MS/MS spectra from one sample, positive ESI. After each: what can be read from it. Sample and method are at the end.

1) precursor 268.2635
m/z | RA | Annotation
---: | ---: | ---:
109.102 | 60 | C8H13+
123.080 | 8 | 
126.128 | 160 | C8H16N+
156.138 | 9 | 
186.128 | 18 | 
209.132 | 8 | 
238.253 | 571 | C16H32N+ (loss of CH2O)
268.263 | 999 | C17H34NO+ precursor
Annotation: Composition C17H34NO+; not identified further. (p = 1.00). Retention 8.3 min.

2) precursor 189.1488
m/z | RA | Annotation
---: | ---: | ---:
79.055 | 140 | C6H7+
81.070 | 105 | C6H9+
83.086 | 39 | 
85.065 | 430 | C5H9O+
88.953 | 33 | 
91.055 | 25 | 
93.070 | 243 | C7H9+ (loss of C3H12O3)
95.086 | 22 | 
97.065 | 132 | C6H9O+ (loss of C4H12O2)
107.086 | 243 | C8H11+ (loss of C2H10O3)
109.102 | 104 | C8H13+ (loss of C2H8O3)
111.081 | 40 | C7H11O+ (loss of C3H10O2)
135.117 | 343 | C10H15+ (loss of 3 H2O)
141.128 | 33 | 
147.990 | 17 | 
153.127 | 205 | C10H17O+ (loss of 2 H2O)
165.983 | 15 | 
166.029 | 17 | 
171.138 | 999 | C10H19O2+ (loss of H2O)
189.150 | 22 | C10H21O3+ precursor
Annotation: Ion C10H21O3+, likely [M+H]+ of C10H20O3; structure open. (p = 0.97). Retention 3.6 min.

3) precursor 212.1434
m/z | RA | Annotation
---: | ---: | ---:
88.953 | 91 | 
91.055 | 731 | C7H7+
106.964 | 20 | 
120.081 | 451 | C8H10N+ (loss of C7H8)
121.089 | 999 | C8H11N+•
124.974 | 13 | 
134.096 | 19 | 
147.990 | 47 | 
171.006 | 11 | 
212.143 | 484 | C15H18N+ precursor
Annotation: Ion C15H18N+, likely [M+H]+ of C15H17N; structure open. (p = 0.99). Retention 8.6 min.
Possible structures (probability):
- N-benzyl-N-ethylaniline, CCN(Cc1ccccc1)c1ccccc1 as [M+H]+: 8%
- benzyl-dimethyl-phenylazanium, C[N+](C)(Cc1ccccc1)c1ccccc1 as [M]+: 4%
- none of these: 88%

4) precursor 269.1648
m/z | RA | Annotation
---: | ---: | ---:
80.948 | 12 | 
109.065 | 26 | C7H9O+
111.930 | 8 | 
112.108 | 8 | 
120.081 | 305 | C8H10N+
121.088 | 26 | 
122.060 | 46 | C7H8NO+
123.068 | 15 | 
134.060 | 21 | C8H8NO+
148.076 | 22 | C9H10NO+
149.084 | 61 | C9H11NO+•
150.091 | 41 | C9H12NO+
224.105 | 9 | 
225.115 | 21 | 
228.138 | 190 | C15H18NO+ (loss of C2H3N)
238.122 | 12 | 
240.138 | 348 | C16H18NO+ (loss of CH3N)
254.141 | 16 | 
269.165 | 999 | C17H21N2O+ precursor
Annotation: Composition C17H21N2O+; not identified further. (p = 0.98). Retention 6.0 min.

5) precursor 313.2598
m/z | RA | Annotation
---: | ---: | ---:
85.065 | 17 | C5H9O+
101.912 | 11 | 
102.091 | 11 | 
140.144 | 24 | C9H18N+
144.069 | 12 | 
152.143 | 161 | C10H18N+
153.128 | 37 | C10H17O+
165.984 | 13 | 
170.154 | 139 | C10H20NO+
192.911 | 27 | 
194.165 | 14 | C11H20N3+
195.149 | 43 | C11H19N2O+
198.161 | 28 | 
212.176 | 336 | C11H22N3O+
236.200 | 75 | C15H26NO+ (loss of CH7N3O)
248.900 | 28 | 
253.227 | 102 | C15H29N2O+ (loss of CH4N2O)
254.212 | 122 | C15H28NO2+ (loss of CH5N3)
266.911 | 33 | 
278.222 | 42 | C16H28N3O+ (loss of H2O + NH3)
279.206 | 40 | 
296.233 | 108 | C16H30N3O2+ (loss of NH3)
313.260 | 999 | C16H33N4O2+ precursor
Annotation: Ion C16H33N4O2+, likely [M+H]+ of C16H32N4O2; structure open. (p = 0.95). Retention 6.2 min.

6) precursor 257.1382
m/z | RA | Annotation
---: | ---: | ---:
81.071 | 16 | 
95.049 | 15 | 
95.086 | 92 | C7H11+
99.081 | 20 | 
109.102 | 807 | C8H13+
119.086 | 112 | C9H11+
133.065 | 46 | C9H9O+
137.096 | 655 | C9H13O+
144.993 | 24 | 
152.060 | 12 | 
165.091 | 196 | C10H13O2+ (loss of C3H8O3)
169.122 | 999 | C10H17O2+ (loss of C3H4O3)
179.107 | 80 | C11H15O2+ (loss of C2H6O3)
197.117 | 64 | C11H17O3+ (loss of C2H4O2)
229.144 | 47 | C12H21O4+ (loss of CO)
Annotation: Composition C13H21O5+; not identified further. (p = 1.00). Retention 8.8 min.

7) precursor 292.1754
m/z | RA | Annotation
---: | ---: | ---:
93.070 | 17 | 
95.086 | 999 | C7H11+
113.060 | 58 | C6H9O2+
155.107 | 100 | C9H15O2+
215.128 | 162 | C11H19O4+ (loss of C2H7NO2)
Annotation: Composition C13H26NO6+; not identified further. (p = 1.00). Retention 7.9 min.

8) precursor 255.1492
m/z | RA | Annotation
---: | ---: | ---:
81.070 | 9 | 
90.871 | 7 | 
97.065 | 7 | 
106.066 | 87 | C7H8N+
107.073 | 34 | C7H9N+•
109.065 | 35 | C7H9O+
122.060 | 39 | C7H8NO+
123.068 | 26 | 
132.080 | 8 | 
134.060 | 56 | C8H8NO+
143.073 | 15 | 
148.076 | 42 | C9H10NO+
149.084 | 115 | C9H11NO+•
183.105 | 10 | 
196.113 | 8 | 
198.129 | 8 | 
199.100 | 12 | 
210.092 | 8 | 
211.099 | 16 | 
211.990 | 9 | 
214.123 | 233 | C14H16NO+ (loss of C2H3N)
223.989 | 81 | 
224.107 | 19 | C15H14NO+ (loss of CH5N)
226.123 | 292 | C15H16NO+ (loss of CH3N)
240.126 | 16 | 
246.156 | 8 | 
255.149 | 999 | C16H19N2O+ precursor
Annotation: Composition C16H19N2O+; not identified further. (p = 1.00). Retention 5.1 min.

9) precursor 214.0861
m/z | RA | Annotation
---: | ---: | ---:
77.014 | 13 | 
95.050 | 24 | 
127.043 | 11 | 
130.065 | 16 | 
141.000 | 118 | 
143.073 | 33 | 
144.081 | 14 | 
149.941 | 33 | 
154.159 | 24 | 
158.027 | 61 | 
158.097 | 156 | C11H12N+ (loss of C2O2)
165.911 | 12 | 
168.081 | 50 | C12H10N+ (loss of CH2O2)
171.068 | 44 | 
179.106 | 16 | 
186.091 | 946 | C12H12NO+ (loss of CO)
196.076 | 23 | 
196.180 | 19 | 
199.062 | 28 | 
214.086 | 999 | C13H12NO2+ precursor
Annotation: Composition C13H12NO2+; not identified further. (p = 1.00). Retention 5.3 min.

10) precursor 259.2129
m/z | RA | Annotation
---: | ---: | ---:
79.018 | 11 | 
81.034 | 33 | 
84.045 | 128 | C4H6NO+
93.939 | 11 | 
96.045 | 11 | 
97.102 | 72 | C7H13+
103.030 | 12 | 
113.964 | 34 | 
114.067 | 848 | C4H8N3O+
114.128 | 285 | C7H16N+
131.974 | 13 | 
146.154 | 12 | 
150.984 | 19 | 
156.138 | 17 | 
156.150 | 20 | 
168.138 | 999 | C10H18NO+ (loss of C2H9N3O)
182.974 | 75 | 
185.164 | 14 | 
200.165 | 348 | C11H22NO2+ (loss of CH5N3)
200.984 | 38 | 
205.990 | 13 | 
210.160 | 390 | C11H20N3O+ (loss of CH7NO)
212.985 | 44 | 
217.192 | 17 | 
217.989 | 60 | 
236.001 | 104 | 
242.186 | 71 | C12H24N3O2+ (loss of NH3)
259.213 | 761 | C12H27N4O2+ precursor
Annotation: Ion C12H27N4O2+, likely [M+H]+ of C12H26N4O2; structure open. (p = 0.85). Retention 5.1 min.

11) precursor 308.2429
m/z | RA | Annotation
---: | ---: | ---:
81.071 | 139 | C6H9+
83.982 | 30 | 
87.045 | 33 | 
97.065 | 73 | C6H9O+
99.081 | 476 | C6H11O+
101.096 | 146 | C6H13O+
105.137 | 27 | 
115.076 | 324 | C6H11O2+
117.091 | 125 | C6H13O2+
122.155 | 28 | 
157.122 | 999 | C9H17O2+
175.133 | 64 | C9H19O3+
215.165 | 53 | C12H23O3+ (loss of C3H11NO2)
291.216 | 499 | C15H31O5+ (loss of NH3)
Annotation: Ion C15H34NO5+, likely [M+NH4]+ of C15H30O5; structure open. (p = 0.92). Retention 7.3 min.

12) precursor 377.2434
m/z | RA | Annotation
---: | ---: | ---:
80.050 | 13 | 
81.070 | 9 | 
83.061 | 56 | C4H7N2+
95.061 | 9 | 
95.086 | 12 | 
97.077 | 13 | 
105.070 | 13 | 
107.086 | 12 | 
109.076 | 59 | C6H9N2+
119.086 | 13 | 
123.092 | 36 | C7H11N2+
131.086 | 10 | 
132.081 | 35 | C9H10N+
133.101 | 10 | 
134.096 | 11 | 
137.060 | 12 | 
145.102 | 12 | 
147.092 | 32 | C9H11N2+
148.100 | 18 | 
149.071 | 11 | 
149.107 | 44 | C9H13N2+
153.103 | 11 | 
173.107 | 11 | 
175.123 | 63 | C11H15N2+
211.132 | 8 | 
215.118 | 26 | C13H15N2O+
219.146 | 8 | 
284.164 | 10 | 
285.795 | 11 | 
310.183 | 9 | 
327.207 | 139 | C20H27N2O2+ (loss of CH6O2)
341.221 | 26 | 
345.218 | 24 | C20H29N2O3+ (loss of CH4O)
359.233 | 501 | C21H31N2O3+ (loss of H2O)
377.243 | 999 | C21H33N2O4+ precursor
Annotation: Ion C21H33N2O4+, likely [M+H]+ of C21H32N2O4; structure open. (p = 0.94). Retention 6.4 min.

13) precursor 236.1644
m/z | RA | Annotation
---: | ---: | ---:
115.076 | 999 | C6H11O2+
159.065 | 143 | 
204.138 | 11 | 
236.165 | 183 | C14H22NO2+ precursor
Annotation: Composition C14H22NO2+; not identified further. (p = 0.99). Retention 5.7 min.

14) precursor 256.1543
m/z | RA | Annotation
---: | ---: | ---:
84.961 | 10 | 
105.034 | 433 | C7H5O+
117.091 | 82 | C6H13O2+
123.044 | 13 | 
123.081 | 16 | 
163.075 | 999 | C10H11O2+ (loss of C3H11NO2)
204.933 | 11 | 
232.928 | 23 | 
239.127 | 35 | 
250.938 | 16 | 
Annotation: Composition C13H22NO4+; not identified further. (p = 1.00). Retention 7.5 min.

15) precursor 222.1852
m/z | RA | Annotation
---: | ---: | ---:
91.054 | 12 | 
119.049 | 15 | 
119.086 | 18 | 
135.080 | 17 | 
137.096 | 26 | 
149.133 | 23 | 
161.096 | 12 | 
177.127 | 999 | C12H17O+ (loss of C2H7N)
178.123 | 15 | 
222.185 | 247 | C14H24NO+ precursor
Annotation: Composition C14H24NO+; not identified further. (p = 0.99). Retention 6.2 min.

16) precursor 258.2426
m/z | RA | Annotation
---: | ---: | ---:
100.113 | 300 | C6H14N+
142.159 | 999 | C9H20N+
216.196 | 25 | 
258.243 | 734 | C15H32NO2+ precursor
Annotation: Ion C15H32NO2+, likely [M+H]+ of C15H31NO2; structure open. (p = 0.93). Retention 6.8 min.

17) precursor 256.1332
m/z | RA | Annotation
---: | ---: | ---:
84.960 | 12 | 
89.061 | 14 | 
95.050 | 17 | 
105.034 | 999 | C7H5O+
176.939 | 18 | 
212.148 | 11 | 
232.928 | 25 | 
250.940 | 23 | 
256.133 | 209 | C16H18NO2+ precursor
Annotation: Composition C16H18NO2+; not identified further. (p = 0.98). Retention 8.6 min.

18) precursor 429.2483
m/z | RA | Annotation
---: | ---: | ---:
83.050 | 32 | 
111.044 | 37 | 
111.081 | 20 | 
153.055 | 75 | C8H9O3+
181.050 | 163 | C9H9O4+
191.107 | 78 | C12H15O2+
195.140 | 23 | 
209.117 | 557 | C12H17O3+
219.102 | 56 | C13H15O3+
227.953 | 22 | 
237.112 | 999 | C13H17O4+
246.821 | 23 | 
265.181 | 38 | 
293.175 | 318 | C17H25O4+
355.175 | 91 | C18H27O7+ (loss of C4H10O)
410.347 | 24 | 
411.238 | 353 | C22H35O7+ (loss of H2O)
Annotation: Composition C22H37O8+; not identified further. (p = 0.98). Retention 8.2 min.

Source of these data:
Source given for the study: environmental samples
Instrument: Q Exactive
Study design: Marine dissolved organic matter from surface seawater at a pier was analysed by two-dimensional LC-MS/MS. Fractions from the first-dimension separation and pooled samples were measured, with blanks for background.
Method: acidic mobile phase
Setting: surface seawater, pier
Material: seawater dissolved organic matter
Data set: 2D-DOM I
